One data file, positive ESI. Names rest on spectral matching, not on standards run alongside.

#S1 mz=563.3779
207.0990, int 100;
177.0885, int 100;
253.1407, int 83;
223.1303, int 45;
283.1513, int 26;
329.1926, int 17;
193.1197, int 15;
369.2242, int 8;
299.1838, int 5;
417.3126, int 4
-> Unknown. Retention 352 s.

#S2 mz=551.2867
551.2853, int 100 C29H43O10+ (precursor);
303.2323, int 90 C20H31O2+;
257.2267, int 80 C19H29+;
127.0393, int 78 C6H7O3+;
303.0500, int 70 C15H11O7+;
109.1016, int 54 C8H13+;
285.2218, int 38 C20H29O+;
85.0291, int 36 C4H5O2+;
161.1326, int 32 C12H17+;
95.0861, int 31 C7H11+
-> Composition C29H43O10+; not identified further. Retention 358 s.
Chance of each structure for C29H42O10 [M+H]+: C=C1CC23CCC4C(C)(C(=O)OC5OC(COC(=O)CC(=O)O)C(O)C(O)C5O)CCCC4(C)C2CCC1C3, p=0.17; none of these, p=0.83

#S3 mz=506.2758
99.0446, int 100 C5H7O2+;
117.0550, int 59 C5H9O3+;
197.0811, int 44 C10H13O4+;
229.1226, int 40 C15H17O2+;
215.0913, int 17 C10H15O5+;
179.0704, int 12 C10H11O3+;
183.1172, int 12 C14H15+;
247.1331, int 11 C15H19O3+;
211.1120, int 9 C15H15O+;
201.1277, int 8 C14H17O+
-> Likely formula C27H36O8 ([M+NH4]+, ion C27H40NO8+). Retention 377 s.

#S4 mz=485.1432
289.0532, int 100 C9H14NaO9+;
485.1421, int 24 C23H26NaO10+ (precursor);
287.0376, int 20 C9H12NaO9+;
245.0633, int 11 C8H14NaO7+;
441.1522, int 5 C22H26NaO8+;
243.0477, int 4
-> Likely formula C23H26O10 ([M+Na]+, ion C23H26NaO10+). Retention 369 s.
Chance of each structure for C23H26O10 [M+Na]+: CC#CC#CC#CC=CC=CC(CCO)OC1OC(COC(=O)CC(=O)O)C(O)C(O)C1O (in silico), p=0.13; none of these, p=0.87

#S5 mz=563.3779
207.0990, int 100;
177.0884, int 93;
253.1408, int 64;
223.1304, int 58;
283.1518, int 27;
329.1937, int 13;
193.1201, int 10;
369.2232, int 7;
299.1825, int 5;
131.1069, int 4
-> Not annotated. Retention 356 s.

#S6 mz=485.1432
289.0533, int 100 C9H14NaO9+;
485.1424, int 66 C23H26NaO10+ (precursor);
287.0374, int 52 C9H12NaO9+;
441.1522, int 22 C22H26NaO8+;
245.0632, int 20 C8H14NaO7+;
243.0480, int 12 C8H12NaO7+;
169.0647, int 7 C12H9O+;
399.1413, int 4
-> Likely formula C23H26O10 ([M+Na]+, ion C23H26NaO10+). Retention 357 s.
Chance of each structure for C23H26O10 [M+Na]+: CC#CC#CC#CC=CC=CC(CCO)OC1OC(COC(=O)CC(=O)O)C(O)C(O)C1O (in silico), p=0.13; none of these, p=0.87

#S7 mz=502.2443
214.1076, int 100 C10H16NO4+;
183.1170, int 28 C14H15+;
142.0864, int 26 C7H12NO2+;
211.1120, int 19 C15H15O+;
502.2437, int 18 C27H36NO8+ (precursor);
168.1025, int 16 C9H14NO2+;
229.1223, int 15 C15H17O2+;
114.0554, int 14 C5H8NO2+;
116.0710, int 10 C5H10NO2+;
442.2229, int 9 C25H32NO6+
-> Likely formula C27H35NO8 ([M+H]+, ion C27H36NO8+). Retention 349 s.

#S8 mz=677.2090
303.0500, int 100 C15H11O7+;
213.1119, int 15 C11H17O4+;
127.0394, int 12 C6H7O3+;
97.0651, int 11 C6H9O+;
145.0495, int 10 C6H9O4+;
97.0290, int 7 C5H5O2+;
109.0289, int 6 C6H5O2+;
127.1119, int 6 C8H15O+;
85.0291, int 6 C4H5O2+;
195.1016, int 4 C11H15O3+
-> Composition C32H37O16+; not identified further. Retention 353 s.

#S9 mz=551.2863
303.0498, int 100 C15H11O7+;
127.0392, int 37 C6H7O3+;
551.2875, int 34 C29H43O10+ (precursor);
303.2314, int 29 C20H31O2+;
257.2256, int 26 C19H29+;
109.0290, int 15 C6H5O2+;
109.1014, int 13 C8H13+;
85.0291, int 13 C4H5O2+;
159.0286, int 12 C6H7O5+;
95.0498, int 9 C6H7O+
-> Composition C29H43O10+; not identified further. Retention 359 s.
Chance of each structure for C29H42O10 [M+H]+: C=C1CC23CCC4C(C)(C(=O)OC5OC(COC(=O)CC(=O)O)C(O)C(O)C5O)CCCC4(C)C2CCC1C3, p=0.16; none of these, p=0.84

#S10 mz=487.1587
289.0532, int 100 C9H14NaO9+;
487.1576, int 99 C23H28NaO10+ (precursor);
287.0376, int 61 C9H12NaO9+;
443.1685, int 18 C22H28NaO8+;
245.0631, int 17 C8H14NaO7+;
243.0474, int 12 C8H12NaO7+;
271.0426, int 8 C9H12NaO8+;
203.0529, int 4;
401.1570, int 4;
239.1042, int 4
-> Likely formula C23H28O10 ([M+Na]+, ion C23H28NaO10+). Likely class: Fatty Acyls. Retention 358 s.

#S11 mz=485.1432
289.0532, int 100 C9H14NaO9+;
485.1418, int 30 C23H26NaO10+ (precursor);
287.0374, int 21 C9H12NaO9+;
245.0623, int 11 C8H14NaO7+;
441.1553, int 7;
345.1516, int 4
-> Likely formula C23H26O10 ([M+Na]+, ion C23H26NaO10+). Retention 370 s.
Chance of each structure for C23H26O10 [M+Na]+: CC#CC#CC#CC=CC=CC(CCO)OC1OC(COC(=O)CC(=O)O)C(O)C(O)C1O (in silico), p=0.13; none of these, p=0.87

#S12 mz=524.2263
524.2259, int 100 C27H35NNaO8+ (precursor);
236.0896, int 76 C10H15NNaO4+;
464.2052, int 52 C25H31NNaO6+;
138.0529, int 14 C5H9NNaO2+;
351.1568, int 7 C20H24NaO4+;
190.0846, int 5 C9H13NNaO2+;
464.1443, int 5;
236.1131, int 4 C9H18NO6+;
136.0371, int 4 C5H7NNaO2+;
522.1927, int 3
-> Likely formula C27H35NO8 ([M+Na]+, ion C27H35NNaO8+). Retention 349 s.

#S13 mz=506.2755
99.0446, int 100 C5H7O2+;
117.0549, int 57 C5H9O3+;
229.1226, int 40 C15H17O2+;
197.0811, int 39 C10H13O4+;
215.0914, int 17 C10H15O5+;
183.1175, int 11 C14H15+;
179.0705, int 11 C10H11O3+;
201.1272, int 10 C14H17O+;
247.1331, int 9 C15H19O3+;
81.0342, int 7 C5H5O+
-> Likely formula C27H36O8 ([M+NH4]+, ion C27H40NO8+). Retention 378 s.

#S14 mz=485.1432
289.0531, int 100 C9H14NaO9+;
287.0376, int 27 C9H12NaO9+;
485.1422, int 19 C23H26NaO10+ (precursor);
245.0632, int 11 C8H14NaO7+;
243.0474, int 4;
441.1527, int 4
-> Likely formula C23H26O10 ([M+Na]+, ion C23H26NaO10+). Retention 368 s.
Chance of each structure for C23H26O10 [M+Na]+: CC#CC#CC#CC=CC=CC(CCO)OC1OC(COC(=O)CC(=O)O)C(O)C(O)C1O (in silico), p=0.13; none of these, p=0.87

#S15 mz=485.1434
289.0531, int 100 C9H14NaO9+;
485.1417, int 66 C23H26NaO10+ (precursor);
287.0375, int 38 C9H12NaO9+;
441.1523, int 21 C22H26NaO8+;
245.0632, int 17 C8H14NaO7+;
243.0477, int 9 C8H12NaO7+;
399.1415, int 7 C20H24NaO7+;
169.0653, int 4;
227.0529, int 3
-> Likely formula C23H26O10 ([M+Na]+, ion C23H26NaO10+). Retention 354 s.
Chance of each structure for C23H26O10 [M+Na]+: CC#CC#CC#CC=CC=CC(CCO)OC1OC(COC(=O)CC(=O)O)C(O)C(O)C1O (in silico), p=0.13; none of these, p=0.87

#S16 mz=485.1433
289.0529, int 100 C9H14NaO9+;
485.1410, int 41 C23H26NaO10+ (precursor);
287.0381, int 39 C9H12NaO9+;
441.1522, int 13 C22H26NaO8+;
245.0637, int 12 C8H14NaO7+;
243.0471, int 8 C8H12NaO7+;
271.0045, int 4;
361.2112, int 3;
379.3157, int 3;
201.0411, int 3
-> Likely formula C23H26O10 ([M+Na]+, ion C23H26NaO10+). Retention 355 s.
Chance of each structure for C23H26O10 [M+Na]+: CC#CC#CC#CC=CC=CC(CCO)OC1OC(COC(=O)CC(=O)O)C(O)C(O)C1O (in silico), p=0.13; none of these, p=0.87

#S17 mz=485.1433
289.0531, int 100 C9H14NaO9+;
287.0375, int 29 C9H12NaO9+;
485.1421, int 19 C23H26NaO10+ (precursor);
245.0635, int 10 C8H14NaO7+;
243.0481, int 7 C8H12NaO7+;
441.1525, int 5 C22H26NaO8+
-> Likely formula C23H26O10 ([M+Na]+, ion C23H26NaO10+). Retention 367 s.
Chance of each structure for C23H26O10 [M+Na]+: CC#CC#CC#CC=CC=CC(CCO)OC1OC(COC(=O)CC(=O)O)C(O)C(O)C1O (in silico), p=0.13; none of these, p=0.87

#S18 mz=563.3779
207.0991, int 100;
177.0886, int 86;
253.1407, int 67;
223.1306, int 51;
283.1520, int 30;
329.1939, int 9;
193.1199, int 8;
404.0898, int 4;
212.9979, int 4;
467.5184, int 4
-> Unknown. Retention 362 s.

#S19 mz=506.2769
99.0445, int 100 C5H7O2+;
117.0549, int 53 C5H9O3+;
229.1226, int 45 C15H17O2+;
197.0809, int 43 C10H13O4+;
120.0809, int 16;
215.0913, int 13 C10H15O5+;
183.1170, int 13 C14H15+;
247.1319, int 11 C15H19O3+;
333.6671, int 10;
179.0708, int 10 C10H11O3+
-> Likely formula C27H36O8 ([M+NH4]+, ion C27H40NO8+). Retention 377 s.

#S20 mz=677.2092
303.0501, int 100 C15H11O7+;
213.1122, int 19 C11H17O4+;
97.0654, int 11 C6H9O+;
127.0391, int 11 C6H7O3+;
145.0499, int 11 C6H9O4+;
195.1014, int 7 C11H15O3+;
85.0291, int 6 C4H5O2+;
345.0602, int 6 C17H13O8+;
97.0288, int 5 C5H5O2+;
109.0287, int 5 C6H5O2+
-> Composition C32H37O16+; not identified further. Retention 352 s.

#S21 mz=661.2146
287.0553, int 100 C15H11O6+;
213.1124, int 11 C11H17O4+;
127.0392, int 10 C6H7O3+;
145.0498, int 10 C6H9O4+;
97.0656, int 8 C6H9O+;
127.1122, int 6 C8H15O+;
109.0290, int 6 C6H5O2+;
195.1018, int 6 C11H15O3+;
97.0289, int 5 C5H5O2+;
85.0290, int 4 C4H5O2+
-> Composition C32H37O15+; not identified further. Likely class: Flavonoids. Retention 363 s.

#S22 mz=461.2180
99.0445, int 100 C5H7O2+;
117.0550, int 34 C5H9O3+;
229.1224, int 19 C15H17O2+;
183.1170, int 15 C14H15+;
197.0811, int 12 C10H13O4+;
201.1275, int 10 C14H17O+;
81.0342, int 10 C5H5O+;
179.0706, int 6 C10H11O3+;
211.1120, int 6 C15H15O+;
247.1342, int 5 C15H19O3+
-> Likely formula C25H32O8 ([M+H]+, ion C25H33O8+). Retention 377 s.

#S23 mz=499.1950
253.0684, int 100 C10H14NaO6+;
499.1939, int 33 C25H32NaO9+ (precursor);
163.0391, int 17 C9H7O3+;
481.1839, int 15 C25H30NaO8+;
333.6732, int 10;
139.0367, int 5 C5H8NaO3+
-> Likely formula C25H32O9 ([M+Na]+, ion C25H32NaO9+). Likely class: Prenol lipids. Retention 374 s.

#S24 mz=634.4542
89.0602, int 100 C4H9O2+;
133.0862, int 87 C6H13O3+;
291.2326, int 39 C19H31O2+;
333.7140, int 32;
247.2053, int 29 C17H27O+;
71.0863, int 25 C5H11+;
177.1125, int 24 C8H17O4+;
85.1017, int 20 C6H13+;
165.0914, int 15 C10H13O2+;
87.0446, int 15 C4H7O2+
-> [M+NH4]+ of C33H60O10. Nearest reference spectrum Nonoxynol-9, CCCCCCCCCc1ccc(OCCOCCOCCOCCOCCOCCOCCOCCOCCO)cc1; the fit is partial, so an isomer is as likely. Retention 390 s.

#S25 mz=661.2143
287.0552, int 100 C15H11O6+;
213.1120, int 13 C11H17O4+;
127.0393, int 10 C6H7O3+;
145.0494, int 10 C6H9O4+;
97.0653, int 9 C6H9O+;
127.1120, int 6 C8H15O+;
109.1017, int 6 C8H13+;
85.0292, int 6 C4H5O2+;
109.0290, int 6 C6H5O2+;
141.0549, int 5 C7H9O3+
-> Composition C32H37O15+; not identified further. Retention 362 s.

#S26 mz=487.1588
487.1576, int 100 C23H28NaO10+ (precursor);
289.0532, int 94 C9H14NaO9+;
287.0374, int 80 C9H12NaO9+;
443.1694, int 20 C22H28NaO8+;
245.0635, int 16 C8H14NaO7+;
243.0476, int 15 C8H12NaO7+;
401.1558, int 7 C20H26NaO7+;
271.0421, int 7 C9H12NaO8+;
227.0523, int 4
-> Likely formula C23H28O10 ([M+Na]+, ion C23H28NaO10+). Retention 352 s.

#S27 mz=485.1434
289.0531, int 100 C9H14NaO9+;
287.0372, int 54 C9H12NaO9+;
485.1418, int 51 C23H26NaO10+ (precursor);
441.1512, int 19 C22H26NaO8+;
245.0638, int 17 C8H14NaO7+;
243.0481, int 8 C8H12NaO7+;
169.0651, int 7 C12H9O+;
163.0761, int 6 C10H11O2+;
333.6509, int 4;
237.0883, int 4 C14H14NaO2+
-> Likely formula C23H26O10 ([M+Na]+, ion C23H26NaO10+). Retention 356 s.
Chance of each structure for C23H26O10 [M+Na]+: CC#CC#CC#CC=CC=CC(CCO)OC1OC(COC(=O)CC(=O)O)C(O)C(O)C1O (in silico), p=0.13; none of these, p=0.87

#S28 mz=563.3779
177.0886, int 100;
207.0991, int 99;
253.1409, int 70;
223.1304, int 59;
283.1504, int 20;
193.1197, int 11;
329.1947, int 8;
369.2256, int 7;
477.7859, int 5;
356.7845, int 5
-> Unknown. Retention 362 s.

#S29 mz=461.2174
99.0446, int 100 C5H7O2+;
117.0550, int 41 C5H9O3+;
229.1226, int 25 C15H17O2+;
183.1172, int 15 C14H15+;
197.0813, int 11 C10H13O4+;
81.0342, int 9 C5H5O+;
179.0702, int 9 C10H11O3+;
201.1275, int 8 C14H17O+;
247.1329, int 5 C15H19O3+;
333.6525, int 5
-> Likely formula C25H32O8 ([M+H]+, ion C25H33O8+). Retention 378 s.

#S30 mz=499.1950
253.0683, int 100 C10H14NaO6+;
499.1949, int 34 C25H32NaO9+ (precursor);
481.1835, int 17 C25H30NaO8+;
163.0392, int 13 C9H7O3+;
333.6580, int 9;
139.0364, int 7 C5H8NaO3+
-> Likely formula C25H32O9 ([M+Na]+, ion C25H32NaO9+). Retention 374 s.

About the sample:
Species: Liatris spicata
MS platform: Orbitrap Fusion
Study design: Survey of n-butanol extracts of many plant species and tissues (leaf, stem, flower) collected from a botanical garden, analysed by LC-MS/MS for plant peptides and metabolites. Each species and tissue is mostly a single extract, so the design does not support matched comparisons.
Material: flower
Setting: botanical garden, adult live plants
Data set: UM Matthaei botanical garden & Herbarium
Keywords: Plant peptides
